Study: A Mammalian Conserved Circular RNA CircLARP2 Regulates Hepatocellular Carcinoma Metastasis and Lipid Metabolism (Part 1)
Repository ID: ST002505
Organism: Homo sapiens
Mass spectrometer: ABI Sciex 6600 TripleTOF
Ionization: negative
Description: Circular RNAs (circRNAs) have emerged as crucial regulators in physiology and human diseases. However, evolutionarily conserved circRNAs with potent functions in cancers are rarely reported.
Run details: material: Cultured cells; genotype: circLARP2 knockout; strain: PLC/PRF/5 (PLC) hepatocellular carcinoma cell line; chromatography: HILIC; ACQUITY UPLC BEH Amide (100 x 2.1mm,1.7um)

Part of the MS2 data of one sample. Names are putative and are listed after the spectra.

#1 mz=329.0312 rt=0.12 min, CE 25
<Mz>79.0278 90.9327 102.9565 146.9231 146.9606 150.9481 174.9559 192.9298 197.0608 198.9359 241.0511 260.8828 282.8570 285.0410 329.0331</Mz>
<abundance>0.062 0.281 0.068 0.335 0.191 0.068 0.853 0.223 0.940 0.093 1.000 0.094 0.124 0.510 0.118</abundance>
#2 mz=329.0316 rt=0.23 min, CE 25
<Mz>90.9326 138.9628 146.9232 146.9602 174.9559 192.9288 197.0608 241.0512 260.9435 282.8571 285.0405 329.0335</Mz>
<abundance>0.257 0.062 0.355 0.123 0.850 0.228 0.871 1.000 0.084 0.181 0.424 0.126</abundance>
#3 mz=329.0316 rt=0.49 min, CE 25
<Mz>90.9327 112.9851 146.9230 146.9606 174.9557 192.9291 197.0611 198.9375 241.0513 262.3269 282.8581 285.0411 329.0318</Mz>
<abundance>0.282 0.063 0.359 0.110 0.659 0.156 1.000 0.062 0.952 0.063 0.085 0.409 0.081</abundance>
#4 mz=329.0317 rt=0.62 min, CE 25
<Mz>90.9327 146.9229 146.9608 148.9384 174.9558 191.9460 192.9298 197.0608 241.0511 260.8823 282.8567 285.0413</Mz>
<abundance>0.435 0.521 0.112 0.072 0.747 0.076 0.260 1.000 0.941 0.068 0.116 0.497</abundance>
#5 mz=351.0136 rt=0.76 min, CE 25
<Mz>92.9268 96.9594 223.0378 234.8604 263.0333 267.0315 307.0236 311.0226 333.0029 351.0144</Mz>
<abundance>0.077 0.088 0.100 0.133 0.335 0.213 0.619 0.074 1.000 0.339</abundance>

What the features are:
1 (329.0312): Likely formula C16H10O8 ([M-H]-, ion C16H9O8-). Class: Carboxylic acids and derivatives. Confidence 0.96.
Annotated peaks: m/z 197.0608 C13H9O2- (loss of C3O6); m/z 241.0511 C14H9O4- (loss of C2O4); m/z 285.0410 C15H9O6- (loss of CO2); m/z 329.0331 C16H9O8- (precursor)
Chance of each structure for C16H10O8 [M-H]-: 4-(3,4-dicarboxyphenyl)phthalic acid, O=C(O)c1ccc(-c2ccc(C(=O)O)c(C(=O)O)c2)cc1C(=O)O (0.35); 5-(3,5-dicarboxyphenyl)benzene-1,3-dicarboxylic acid, O=C(O)c1cc(C(=O)O)cc(-c2cc(C(=O)O)cc(C(=O)O)c2)c1 (0.17); 4-(2,4-dicarboxyphenyl)benzene-1,3-dicarboxylic acid, O=C(O)c1ccc(-c2ccc(C(=O)O)cc2C(=O)O)c(C(=O)O)c1 (0.04); 3-(3,4-dicarboxyphenyl)phthalic acid, O=C(O)c1ccc(-c2cccc(C(=O)O)c2C(=O)O)cc1C(=O)O (0.03); 2-(2,5-dicarboxyphenyl)terephthalic acid, O=C(O)c1ccc(C(=O)O)c(-c2cc(C(=O)O)ccc2C(=O)O)c1 (0.03); not listed (0.38)
2 (329.0316): Likely formula C16H10O8 ([M-H]-, ion C16H9O8-). Confidence 0.96.
Annotated peaks: m/z 197.0608 C13H9O2- (loss of C3O6); m/z 241.0512 C14H9O4- (loss of C2O4); m/z 285.0405 C15H9O6- (loss of CO2); m/z 329.0335 C16H9O8- (precursor)
Chance of each structure for C16H10O8 [M-H]-: 4-(3,4-dicarboxyphenyl)phthalic acid, O=C(O)c1ccc(-c2ccc(C(=O)O)c(C(=O)O)c2)cc1C(=O)O (0.35); 5-(3,5-dicarboxyphenyl)benzene-1,3-dicarboxylic acid, O=C(O)c1cc(C(=O)O)cc(-c2cc(C(=O)O)cc(C(=O)O)c2)c1 (0.17); 4-(2,4-dicarboxyphenyl)benzene-1,3-dicarboxylic acid, O=C(O)c1ccc(-c2ccc(C(=O)O)cc2C(=O)O)c(C(=O)O)c1 (0.04); 3-(3,4-dicarboxyphenyl)phthalic acid, O=C(O)c1ccc(-c2cccc(C(=O)O)c2C(=O)O)cc1C(=O)O (0.03); 2-(2,5-dicarboxyphenyl)terephthalic acid, O=C(O)c1ccc(C(=O)O)c(-c2cc(C(=O)O)ccc2C(=O)O)c1 (0.03); not listed (0.38)
3 (329.0316): Likely formula C16H10O8 ([M-H]-, ion C16H9O8-).
Annotated peaks: m/z 197.0611 C13H9O2- (loss of C3O6); m/z 241.0513 C14H9O4- (loss of C2O4); m/z 285.0411 C15H9O6- (loss of CO2); m/z 329.0318 C16H9O8- (precursor)
Chance of each structure for C16H10O8 [M-H]-: 4-(3,4-dicarboxyphenyl)phthalic acid, O=C(O)c1ccc(-c2ccc(C(=O)O)c(C(=O)O)c2)cc1C(=O)O (0.35); 5-(3,5-dicarboxyphenyl)benzene-1,3-dicarboxylic acid, O=C(O)c1cc(C(=O)O)cc(-c2cc(C(=O)O)cc(C(=O)O)c2)c1 (0.17); 4-(2,4-dicarboxyphenyl)benzene-1,3-dicarboxylic acid, O=C(O)c1ccc(-c2ccc(C(=O)O)cc2C(=O)O)c(C(=O)O)c1 (0.04); 3-(3,4-dicarboxyphenyl)phthalic acid, O=C(O)c1ccc(-c2cccc(C(=O)O)c2C(=O)O)cc1C(=O)O (0.03); 2-(2,5-dicarboxyphenyl)terephthalic acid, O=C(O)c1ccc(C(=O)O)c(-c2cc(C(=O)O)ccc2C(=O)O)c1 (0.03); not listed (0.38)
4 (329.0317): Likely formula C16H10O8 ([M-H]-, ion C16H9O8-). Class: Carboxylic acids and derivatives. Confidence 0.96.
Annotated peaks: m/z 197.0608 C13H9O2- (loss of C3O6); m/z 241.0511 C14H9O4- (loss of C2O4); m/z 285.0413 C15H9O6- (loss of CO2)
Chance of each structure for C16H10O8 [M-H]-: 4-(3,4-dicarboxyphenyl)phthalic acid, O=C(O)c1ccc(-c2ccc(C(=O)O)c(C(=O)O)c2)cc1C(=O)O (0.35); 5-(3,5-dicarboxyphenyl)benzene-1,3-dicarboxylic acid, O=C(O)c1cc(C(=O)O)cc(-c2cc(C(=O)O)cc(C(=O)O)c2)c1 (0.17); 4-(2,4-dicarboxyphenyl)benzene-1,3-dicarboxylic acid, O=C(O)c1ccc(-c2ccc(C(=O)O)cc2C(=O)O)c(C(=O)O)c1 (0.04); 3-(3,4-dicarboxyphenyl)phthalic acid, O=C(O)c1ccc(-c2cccc(C(=O)O)c2C(=O)O)cc1C(=O)O (0.03); 2-(2,5-dicarboxyphenyl)terephthalic acid, O=C(O)c1ccc(C(=O)O)c(-c2cc(C(=O)O)ccc2C(=O)O)c1 (0.03); not listed (0.38)
5 (351.0136): Likely formula C16H10O8 ([M+Na-2H]-, ion C16H8NaO8-). Class: Carboxylic acids and derivatives. This ion alone may not settle the call.
Annotated peaks: m/z 263.0333 C14H8NaO4- (loss of C2O4); m/z 307.0236 C15H8NaO6- (loss of CO2); m/z 351.0144 C16H8NaO8- (precursor)
